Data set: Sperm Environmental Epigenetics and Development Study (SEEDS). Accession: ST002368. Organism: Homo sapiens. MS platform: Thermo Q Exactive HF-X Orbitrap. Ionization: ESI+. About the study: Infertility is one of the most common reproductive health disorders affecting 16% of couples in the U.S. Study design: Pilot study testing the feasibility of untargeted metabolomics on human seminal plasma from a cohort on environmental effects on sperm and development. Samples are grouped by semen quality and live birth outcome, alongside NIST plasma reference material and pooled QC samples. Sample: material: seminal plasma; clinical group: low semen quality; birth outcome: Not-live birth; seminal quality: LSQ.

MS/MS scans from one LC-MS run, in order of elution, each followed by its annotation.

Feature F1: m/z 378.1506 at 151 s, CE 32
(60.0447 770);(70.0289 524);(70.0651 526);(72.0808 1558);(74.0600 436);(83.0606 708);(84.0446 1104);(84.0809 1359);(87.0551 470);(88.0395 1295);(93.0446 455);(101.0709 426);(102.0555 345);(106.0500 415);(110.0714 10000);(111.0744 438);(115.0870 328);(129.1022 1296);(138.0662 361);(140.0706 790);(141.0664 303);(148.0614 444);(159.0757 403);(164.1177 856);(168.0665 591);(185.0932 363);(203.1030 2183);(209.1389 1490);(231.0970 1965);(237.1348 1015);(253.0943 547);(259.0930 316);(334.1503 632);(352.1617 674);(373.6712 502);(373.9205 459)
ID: Ion C14H24N3O9+, likely [M+H]+ of C14H23N3O9; structure open. Estimated probability 0.98.
Peak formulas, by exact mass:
- 60.0447 C2H6NO+
- 70.0289 C3H4NO+
- 70.0651 C4H8N+
- 72.0808 C4H10N+
- 74.0600 C3H8NO+
- 83.0606 C4H7N2+
- 84.0446 C4H6NO+
- 84.0809 C5H10N+
- 87.0551 C3H7N2O+
- 88.0395 C3H6NO2+
- 93.0446 C5H5N2+
- 101.0709 C4H9N2O+
- 106.0500 C3H8NO3+
- 110.0714 C5H8N3+
- 129.1022 C6H13N2O+
- 140.0706 C7H10NO2+
- 148.0614 C5H10NO4+
- 159.0757 C6H11N2O3+
- 164.1177 C9H14N3+
- 168.0665 C8H10NO3+
- 203.1030 C8H15N2O4+
- 209.1389 C9H21O5+
- 231.0970 C9H15N2O5+

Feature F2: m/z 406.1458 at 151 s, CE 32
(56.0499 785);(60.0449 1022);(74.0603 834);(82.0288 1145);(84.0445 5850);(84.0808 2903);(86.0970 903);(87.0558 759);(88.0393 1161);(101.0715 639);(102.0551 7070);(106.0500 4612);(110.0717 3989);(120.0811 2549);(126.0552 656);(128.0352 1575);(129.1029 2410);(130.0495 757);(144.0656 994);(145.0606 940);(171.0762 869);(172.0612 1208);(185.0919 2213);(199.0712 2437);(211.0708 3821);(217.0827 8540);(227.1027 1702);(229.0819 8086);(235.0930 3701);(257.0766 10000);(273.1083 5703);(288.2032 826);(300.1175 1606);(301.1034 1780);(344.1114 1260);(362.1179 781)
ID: Ion C15H24N3O10+, likely [M+H]+ of C15H23N3O10; structure open. Estimated probability 0.99.
Peak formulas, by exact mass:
- 56.0499 C3H6N+
- 60.0449 C2H6NO+
- 74.0603 C3H8NO+
- 82.0288 C4H4NO+
- 84.0445 C4H6NO+
- 84.0808 C5H10N+
- 86.0970 C5H12N+
- 87.0558 C3H7N2O+
- 88.0393 C3H6NO2+
- 101.0715 C4H9N2O+
- 102.0551 C4H8NO2+
- 106.0500 C3H8NO3+
- 110.0717 C5H8N3+
- 120.0811 C8H10N+
- 126.0552 C6H8NO2+
- 128.0352 C5H6NO3+
- 129.1029 C6H13N2O+
- 130.0495 C5H8NO3+
- 144.0656 C6H10NO3+
- 145.0606 C5H9N2O3+
- 171.0762 C7H11N2O3+
- 172.0612 C7H10NO4+
- 185.0919 C8H13N2O3+
- 199.0712 C8H11N2O4+
- 211.0708 C9H11N2O4+
- 217.0827 C8H13N2O5+
- 227.1027 C10H15N2O4+
- 229.0819 C9H13N2O5+
- 235.0930 C8H15N2O6+
- 257.0766 C10H13N2O6+
- 273.1083 C11H17N2O6+
- 301.1034 C12H17N2O7+

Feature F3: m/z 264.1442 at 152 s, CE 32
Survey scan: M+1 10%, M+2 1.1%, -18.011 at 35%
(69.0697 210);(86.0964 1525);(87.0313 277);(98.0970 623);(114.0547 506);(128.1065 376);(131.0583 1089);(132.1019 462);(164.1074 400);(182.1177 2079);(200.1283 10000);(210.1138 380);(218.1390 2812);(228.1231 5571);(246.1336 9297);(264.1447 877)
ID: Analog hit: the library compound | CC(C)CC(NC(C=O)C(O)C(O)C(O)CO)C(=O)O | [M+H]+ | delta -30.0106 | -CH2O. So [M+H]+ of C11H21NO6. The scaffold is a hypothesis.
Peak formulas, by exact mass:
- 86.0964 C5H12N+
- 98.0970 C6H12N+
- 114.0547 C5H8NO2+
- 128.1065 C7H14NO+
- 132.1019 C6H14NO2+
- 164.1074 C10H14NO+
- 182.1177 C10H16NO2+ (CH6O4 lost)
- 200.1283 C10H18NO3+ (CH2O2 + H2O lost)
- 218.1390 C10H20NO4+ (CH2O2 lost)
- 228.1231 C11H18NO4+ (2 H2O lost)
- 246.1336 C11H20NO5+ (H2O lost)
- 264.1447 C11H22NO6+ (precursor)

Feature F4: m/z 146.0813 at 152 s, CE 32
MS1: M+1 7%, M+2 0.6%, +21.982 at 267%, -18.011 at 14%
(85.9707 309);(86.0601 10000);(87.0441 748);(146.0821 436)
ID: The ion is C6H12NO3+. Estimated probability 1.00.
Peak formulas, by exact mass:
- 86.0601 C4H8NO+ (C2H4O2 lost)
- 87.0441 C4H7O2+ (C2H5NO lost)
- 146.0821 C6H12NO3+ (precursor)
Ranked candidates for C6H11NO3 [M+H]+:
- 4-acetamidobutanoate, CC(=O)NCCCC(=O)O 0.14
- Methyl aminolevulinate, COC(=O)CCC(=O)CN 0.06
- other 0.80

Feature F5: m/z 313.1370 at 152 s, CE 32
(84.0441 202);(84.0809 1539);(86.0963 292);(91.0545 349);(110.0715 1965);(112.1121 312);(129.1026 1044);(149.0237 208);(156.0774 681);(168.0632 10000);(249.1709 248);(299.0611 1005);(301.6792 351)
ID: The ion is C12H22N2NaO6+. Estimated probability 0.98.
Peak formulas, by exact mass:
- 84.0809 C5H10N+
- 129.1026 C6H13N2O+
- 168.0632 C6H11NNaO3+

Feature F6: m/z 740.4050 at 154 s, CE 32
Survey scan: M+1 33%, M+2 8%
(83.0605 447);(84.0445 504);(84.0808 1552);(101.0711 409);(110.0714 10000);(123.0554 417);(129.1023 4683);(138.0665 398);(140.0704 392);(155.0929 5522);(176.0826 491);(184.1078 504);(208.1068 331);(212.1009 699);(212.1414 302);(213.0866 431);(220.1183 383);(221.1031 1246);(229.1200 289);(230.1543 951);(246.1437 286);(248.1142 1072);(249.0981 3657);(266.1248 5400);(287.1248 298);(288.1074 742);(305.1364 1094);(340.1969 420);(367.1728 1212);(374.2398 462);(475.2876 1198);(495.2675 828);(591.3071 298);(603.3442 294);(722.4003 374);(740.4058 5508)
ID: Ion C31H54N11O10+, likely [M+H]+ of C31H53N11O10; structure open. Likely class: Polypeptides. Estimated probability 0.93.
Peak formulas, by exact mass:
- 83.0605 C4H7N2+
- 84.0445 C4H6NO+
- 84.0808 C5H10N+
- 101.0711 C4H9N2O+
- 110.0714 C5H8N3+
- 123.0554 C6H7N2O+
- 129.1023 C6H13N2O+
- 155.0929 C6H11N4O+
- 176.0826 C9H10N3O+
- 184.1078 C8H14N3O2+
- 213.0866 C9H13N2O4+
- 230.1543 C15H20NO+
- 248.1142 C11H14N5O2+
- 249.0981 C11H13N4O3+
- 266.1248 C11H16N5O3+
- 288.1074 C12H18NO7+
- 305.1364 C13H17N6O3+
- 374.2398 C16H32N5O5+
- 740.4058 C31H54N11O10+ (precursor)

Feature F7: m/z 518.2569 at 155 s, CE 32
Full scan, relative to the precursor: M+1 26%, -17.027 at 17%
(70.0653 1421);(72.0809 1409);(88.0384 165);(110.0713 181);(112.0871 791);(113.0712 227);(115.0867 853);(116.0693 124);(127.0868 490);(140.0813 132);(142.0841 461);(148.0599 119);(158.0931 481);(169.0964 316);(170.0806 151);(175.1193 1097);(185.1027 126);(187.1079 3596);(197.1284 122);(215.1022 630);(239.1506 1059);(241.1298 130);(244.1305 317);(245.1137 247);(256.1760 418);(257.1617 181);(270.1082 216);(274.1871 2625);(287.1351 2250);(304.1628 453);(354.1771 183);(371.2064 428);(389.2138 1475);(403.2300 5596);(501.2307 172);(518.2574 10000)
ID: Ion C20H36N7O9+, likely [M+H]+ of C20H35N7O9; structure open. Likely class: Polypeptides. Estimated probability 1.00.
Peak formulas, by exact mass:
- 70.0653 C4H8N+
- 72.0809 C4H10N+
- 112.0871 C5H10N3+
- 113.0712 C5H9N2O+
- 115.0867 C5H11N2O+
- 127.0868 C6H11N2O+
- 158.0931 C6H12N3O2+
- 169.0964 C8H13N2O2+
- 175.1193 C6H15N4O2+
- 187.1079 C8H15N2O3+
- 215.1022 C9H15N2O4+
- 239.1506 C11H19N4O2+
- 244.1305 C11H14N7+
- 245.1137 C10H17N2O5+
- 274.1871 C11H24N5O3+
- 287.1351 C11H19N4O5+
- 304.1628 C11H22N5O5+
- 389.2138 C15H29N6O6+
- 403.2300 C16H31N6O6+
- 518.2574 C20H36N7O9+ (precursor)
Ranked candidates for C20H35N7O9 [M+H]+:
- CC(C)C(NC(=O)C(N)CC(=O)O)C(=O)NC(CCCNC(=N)N)C(=O)NC(CCC(=O)O)C(=O)O (in silico) 0.15
- other 0.85

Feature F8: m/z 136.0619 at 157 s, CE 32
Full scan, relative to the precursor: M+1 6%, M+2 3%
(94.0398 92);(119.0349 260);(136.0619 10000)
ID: The ion is C5H6N5+. Estimated probability 1.00.
Peak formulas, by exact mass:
- 94.0398 C4H4N3+ (CH2N2 lost)
- 119.0349 C5H3N4+ (NH3 lost)
- 136.0619 C5H6N5+ (precursor)

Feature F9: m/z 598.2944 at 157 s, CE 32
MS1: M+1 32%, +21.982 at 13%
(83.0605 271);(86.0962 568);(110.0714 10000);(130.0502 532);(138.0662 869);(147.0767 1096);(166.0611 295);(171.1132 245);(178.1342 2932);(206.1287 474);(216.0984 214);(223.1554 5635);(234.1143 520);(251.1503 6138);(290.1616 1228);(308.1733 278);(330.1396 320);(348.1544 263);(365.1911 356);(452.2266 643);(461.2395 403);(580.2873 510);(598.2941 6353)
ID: Ion C24H40N9O9+, likely [M+H]+ of C24H39N9O9; structure open. Likely class: Polypeptides. Estimated probability 1.00.
Peak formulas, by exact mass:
- 86.0962 C5H12N+
- 110.0714 C5H8N3+
- 130.0502 C5H8NO3+
- 138.0662 C6H8N3O+
- 147.0767 C5H11N2O3+
- 178.1342 C10H16N3+
- 206.1287 C11H16N3O+
- 223.1554 C11H19N4O+
- 251.1503 C12H19N4O2+
- 290.1616 C14H20N5O2+
- 598.2941 C24H40N9O9+ (precursor)

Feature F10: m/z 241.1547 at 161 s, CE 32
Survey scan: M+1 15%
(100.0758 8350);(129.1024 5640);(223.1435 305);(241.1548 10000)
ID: Best ion formula, uncertain: C12H21N2O3+. Estimated probability 0.58.
Peak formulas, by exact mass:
- 100.0758 C5H10NO+
- 129.1024 C6H13N2O+
- 241.1548 C12H21N2O3+ (precursor)

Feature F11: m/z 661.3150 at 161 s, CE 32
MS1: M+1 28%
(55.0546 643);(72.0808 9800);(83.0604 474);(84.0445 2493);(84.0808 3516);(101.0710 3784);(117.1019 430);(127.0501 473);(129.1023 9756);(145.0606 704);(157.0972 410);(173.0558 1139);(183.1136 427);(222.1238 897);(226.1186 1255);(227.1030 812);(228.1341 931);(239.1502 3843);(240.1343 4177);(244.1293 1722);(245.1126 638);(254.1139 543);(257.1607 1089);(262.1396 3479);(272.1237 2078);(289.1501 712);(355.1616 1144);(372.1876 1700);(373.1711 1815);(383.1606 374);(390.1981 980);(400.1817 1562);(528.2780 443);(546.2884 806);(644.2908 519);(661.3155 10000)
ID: Ion C26H45N8O12+, likely [M+H]+ of C26H44N8O12; structure open. Likely class: Carboxylic acids and derivatives. Estimated probability 0.98.
Peak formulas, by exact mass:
- 55.0546 C4H7+
- 72.0808 C4H10N+
- 83.0604 C4H7N2+
- 84.0445 C4H6NO+
- 84.0808 C5H10N+
- 101.0710 C4H9N2O+
- 117.1019 C5H13N2O+
- 127.0501 C5H7N2O2+
- 129.1023 C6H13N2O+
- 145.0606 C5H9N2O3+
- 157.0972 C7H13N2O2+
- 173.0558 C6H9N2O4+
- 183.1136 C9H15N2O2+
- 222.1238 C11H16N3O2+
- 226.1186 C10H16N3O3+
- 227.1030 C10H15N2O4+
- 228.1341 C10H18N3O3+
- 239.1502 C11H19N4O2+
- 240.1343 C11H18N3O3+
- 244.1293 C10H18N3O4+
- 245.1126 C10H17N2O5+
- 254.1139 C11H16N3O4+
- 257.1607 C11H21N4O3+
- 262.1396 C10H20N3O5+
- 272.1237 C11H18N3O5+
- 289.1501 C11H21N4O5+
- 546.2884 C22H40N7O9+
- 644.2908 C26H42N7O12+ (NH3 lost)
- 661.3155 C26H45N8O12+ (precursor)
Ranked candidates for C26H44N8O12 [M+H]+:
- CC(C)C(NC(=O)CNC(=O)C(N)CC(=O)O)C(=O)NC(CCC(N)=O)C(=O)NC(CCCCN)C(=O)NC(CC(=O)O)C(=O)O (in silico) 0.11
- other 0.89

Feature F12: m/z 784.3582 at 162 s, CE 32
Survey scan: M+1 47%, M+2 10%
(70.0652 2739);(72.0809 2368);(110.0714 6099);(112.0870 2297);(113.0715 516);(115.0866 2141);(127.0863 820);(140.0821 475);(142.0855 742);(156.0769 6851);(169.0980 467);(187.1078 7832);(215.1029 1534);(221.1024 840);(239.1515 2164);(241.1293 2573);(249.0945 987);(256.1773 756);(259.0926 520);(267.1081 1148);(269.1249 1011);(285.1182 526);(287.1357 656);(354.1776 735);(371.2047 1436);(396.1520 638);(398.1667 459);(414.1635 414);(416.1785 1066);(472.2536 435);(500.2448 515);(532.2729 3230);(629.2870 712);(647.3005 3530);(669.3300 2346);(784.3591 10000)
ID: Ion C31H50N11O13+, likely [M+H]+ of C31H49N11O13; structure open. Estimated probability 0.91.
Peak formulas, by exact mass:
- 70.0652 C4H8N+
- 72.0809 C4H10N+
- 110.0714 C5H8N3+
- 112.0870 C5H10N3+
- 113.0715 C5H9N2O+
- 115.0866 C5H11N2O+
- 127.0863 C6H11N2O+
- 140.0821 C6H10N3O+
- 142.0855 C7H12NO2+
- 156.0769 C6H10N3O2+
- 169.0980 C8H13N2O2+
- 187.1078 C8H15N2O3+
- 215.1029 C9H15N2O4+
- 221.1024 C9H17O6+
- 239.1515 C13H21NO3+•
- 249.0945 C6H13N6O5+
- 256.1773 C11H22N5O2+
- 259.0926 C10H15N2O6+
- 269.1249 C11H17N4O4+
- 285.1182 C10H21O9+
- 500.2448 C19H38N3O12+
- 629.2870 C20H41N10O13+
- 647.3005 C25H43N8O12+
- 784.3591 C31H50N11O13+ (precursor)
Ranked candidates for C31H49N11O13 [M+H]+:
- CC(C)C(NC(=O)C(N)CC(=O)O)C(=O)NC(CCCNC(=N)N)C(=O)NC(CCC(=O)O)C(=O)NC(CCC(=O)O)C(=O)NC(Cc1cnc[nH]1)C(=O)O (in silico) 0.21
- other 0.79

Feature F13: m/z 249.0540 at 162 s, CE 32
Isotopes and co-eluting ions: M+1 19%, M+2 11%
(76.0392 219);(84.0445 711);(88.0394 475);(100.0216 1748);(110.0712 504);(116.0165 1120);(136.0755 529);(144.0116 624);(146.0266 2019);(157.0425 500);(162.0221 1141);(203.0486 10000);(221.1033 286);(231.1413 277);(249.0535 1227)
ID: Ion C8H13N2O5S+, likely [M+H]+ of C8H12N2O5S; structure open. Likely class: Carboxylic acids and derivatives. Estimated probability 0.97.
Peak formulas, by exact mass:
- 84.0445 C4H6NO+
- 88.0394 C3H6NO2+
- 100.0216 C4H6NS+
- 116.0165 C4H6NOS+
- 136.0755 C8H10NO+
- 144.0116 C5H6NO2S+
- 146.0266 C5H8NO2S+
- 157.0425 C6H9N2OS+ (C2H4O4 lost)
- 162.0221 C5H8NO3S+ (C3H5NO2 lost)
- 203.0486 C7H11N2O3S+ (CH2O2 lost)
- 249.0535 C8H13N2O5S+ (precursor)
Ranked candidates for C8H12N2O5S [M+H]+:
- CC1(C(=O)O)NC(C(=O)NCC(=O)O)CS1 (in silico) 0.17
- O=C(O)CNC(=O)C1CSCC(C(=O)O)N1 (in silico) 0.03
- other 0.80

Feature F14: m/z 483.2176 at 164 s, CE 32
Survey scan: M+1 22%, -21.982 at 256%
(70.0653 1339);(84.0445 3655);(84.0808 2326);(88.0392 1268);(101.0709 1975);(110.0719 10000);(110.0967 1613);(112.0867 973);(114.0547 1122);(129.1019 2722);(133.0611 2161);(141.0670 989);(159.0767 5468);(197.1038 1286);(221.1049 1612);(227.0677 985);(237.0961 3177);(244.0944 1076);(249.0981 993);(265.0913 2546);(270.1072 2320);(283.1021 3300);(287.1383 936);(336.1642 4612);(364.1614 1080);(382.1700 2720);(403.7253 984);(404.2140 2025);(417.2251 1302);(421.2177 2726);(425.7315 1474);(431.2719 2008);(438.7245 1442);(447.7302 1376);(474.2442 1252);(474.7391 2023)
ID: Ion C18H32N6NaO8+, likely [M+Na]+ of C18H32N6O8; structure open. Likely class: Polypeptides. Another ion of the same compound would help confirm this. Estimated probability 0.92.
Peak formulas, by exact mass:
- 70.0653 C4H8N+
- 84.0445 C4H6NO+
- 84.0808 C5H10N+
- 88.0392 C3H6NO2+
- 101.0709 C4H9N2O+
- 110.0719 C5H8N3+
- 110.0967 C7H12N+
- 112.0867 C5H10N3+
- 114.0547 C5H8NO2+
- 129.1019 C6H13N2O+
- 133.0611 C4H9N2O3+
- 159.0767 C6H11N2O3+
- 197.1038 C8H13N4O2+
- 244.0944 C12H15NNaO3+
- 249.0981 C11H13N4O3+
- 283.1021 C9H16N4NaO5+
- 287.1383 C16H19N2O3+
- 364.1614 C16H22N5O5+
- 382.1700 C14H25N5NaO6+
- 404.2140 C16H30N5O7+ (C2H2NNaO lost)
- 421.2177 C17H30N6NaO5+ (CH2O3 lost)

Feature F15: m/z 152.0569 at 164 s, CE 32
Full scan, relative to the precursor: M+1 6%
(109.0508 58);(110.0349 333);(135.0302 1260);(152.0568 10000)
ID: The ion is C5H6N5O+. Likely class: Imidazopyrimidines. Estimated probability 1.00.
Peak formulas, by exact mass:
- 109.0508 C4H5N4+ (HNCO lost)
- 110.0349 C4H4N3O+ (CH2N2 lost)
- 135.0302 C5H3N4O+ (NH3 lost)
- 152.0568 C5H6N5O+ (precursor)

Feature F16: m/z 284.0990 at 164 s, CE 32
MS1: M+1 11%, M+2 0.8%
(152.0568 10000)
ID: Ion C10H14N5O5+, likely [M+H]+ of C10H13N5O5; structure open. Likely class: Purine nucleosides. Estimated probability 0.97.
Peak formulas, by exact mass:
- 152.0568 C5H6N5O+
Ranked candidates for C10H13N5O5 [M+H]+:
- Guanosine, Nc1nc2c(ncn2C2OC(CO)C(O)C2O)c(=O)[nH]1 0.28
- Crotonoside, Nc1nc(O)nc2c1ncn2C1OC(CO)C(O)C1O 0.04
- other 0.68

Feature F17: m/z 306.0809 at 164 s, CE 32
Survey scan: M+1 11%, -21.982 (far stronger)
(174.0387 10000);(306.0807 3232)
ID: The ion is C10H13N5NaO5+. Another ion of the same compound would help confirm this. Estimated probability 0.94.
Peak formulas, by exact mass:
- 174.0387 C5H5N5NaO+
- 306.0807 C10H13N5NaO5+ (precursor)

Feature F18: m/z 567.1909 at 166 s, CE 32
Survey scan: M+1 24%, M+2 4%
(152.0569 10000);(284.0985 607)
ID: The ion is C20H27N10O10+. Estimated probability 0.92.
Peak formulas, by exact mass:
- 152.0569 C5H6N5O+
Ranked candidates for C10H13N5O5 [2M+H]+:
- Guanosine, Nc1nc2c(ncn2C2OC(CO)C(O)C2O)c(=O)[nH]1 0.30
- Crotonoside, Nc1nc(O)nc2c1ncn2C1OC(CO)C(O)C1O 0.03
- other 0.67
